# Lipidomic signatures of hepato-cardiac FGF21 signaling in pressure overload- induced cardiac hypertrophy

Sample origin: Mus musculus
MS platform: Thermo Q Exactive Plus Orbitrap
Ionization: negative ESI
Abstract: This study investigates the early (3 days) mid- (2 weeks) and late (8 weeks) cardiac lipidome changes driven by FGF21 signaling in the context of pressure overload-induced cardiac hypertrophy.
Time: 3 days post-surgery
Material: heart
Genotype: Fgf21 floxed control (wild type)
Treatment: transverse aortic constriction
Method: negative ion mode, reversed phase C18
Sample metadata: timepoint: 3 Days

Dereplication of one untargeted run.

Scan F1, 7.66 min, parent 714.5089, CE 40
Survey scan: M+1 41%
[78.9574, 183] [108.9883, 58] [208.8474, 74] [253.2184, 313]
[255.2334, 725] [C16H31O2-] [279.2325, 999] [C18H31O2-] [281.2482, 337] [C18H33O2-] [527.3277, 67]
[538.7142, 79] [605.5767, 71] [714.5132, 276] [precursor]
-> Ion C39H73NO8P-, likely [M-H]- of C39H74NO8P; structure open. Class: Glycerophospholipids. Estimated probability 0.91.

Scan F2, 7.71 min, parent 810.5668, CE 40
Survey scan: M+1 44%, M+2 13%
[59.0123, 46] [78.9575, 425] [109.1449, 29] [152.9946, 177]
[168.0425, 40] [C4H11NO4P-] [239.2391, 45] [259.2433, 73] [C19H31-] [277.8261, 36]
[283.2637, 215] [C18H35O2-] [289.3571, 33] [292.2206, 34] [303.2326, 999] [C20H31O2-]
[419.2574, 151] [C21H40O6P-] [437.2670, 40] [464.3137, 137] [C23H47NO6P-] [560.2570, 43]
[723.4941, 79] [750.5458, 693] [C43H77NO7P- loss of C2H4O2]
-> Ion C45H81NO9P-, likely [M+HCOO]- of C44H80NO7P; structure open. Class: Glycerophospholipids. Estimated probability 0.97.

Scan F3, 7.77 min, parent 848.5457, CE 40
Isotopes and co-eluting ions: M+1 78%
[78.9575, 999] [99.9241, 114] [100.9242, 67] [115.9189, 80]
[152.9949, 307] [C3H6O5P-] [179.8913, 60] [196.8943, 155] [197.8941, 83]
[239.2380, 76] [C16H31O-] [283.2374, 63] [283.2677, 219] [297.2794, 429] [C19H37O2-]
[327.2333, 330] [C22H31O2-] [433.2705, 199] [451.2844, 51] [C29H39O4-] [503.2030, 82]
[504.2059, 87] [761.5150, 166] [788.4047, 112] [816.5309, 49]
[830.4371, 162] [844.4160, 49]
-> PS 19:0_22:6, C47H80NO10P, [M-H]-; phosphatidylserine by its class-specific fragments. Chain lengths come from the fragments; sn-positions and double-bond positions are open.

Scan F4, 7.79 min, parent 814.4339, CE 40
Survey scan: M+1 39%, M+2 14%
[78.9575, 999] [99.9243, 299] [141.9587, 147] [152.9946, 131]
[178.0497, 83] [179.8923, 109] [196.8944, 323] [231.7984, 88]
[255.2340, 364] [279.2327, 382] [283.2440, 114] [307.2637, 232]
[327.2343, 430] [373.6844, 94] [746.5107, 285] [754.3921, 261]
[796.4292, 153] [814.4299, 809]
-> Unassigned.

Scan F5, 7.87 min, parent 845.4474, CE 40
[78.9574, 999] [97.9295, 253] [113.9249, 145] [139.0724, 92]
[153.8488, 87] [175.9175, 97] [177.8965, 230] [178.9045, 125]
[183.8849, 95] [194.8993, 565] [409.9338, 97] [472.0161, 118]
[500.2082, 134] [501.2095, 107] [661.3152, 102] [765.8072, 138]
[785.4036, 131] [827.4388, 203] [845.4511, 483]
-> Unknown.
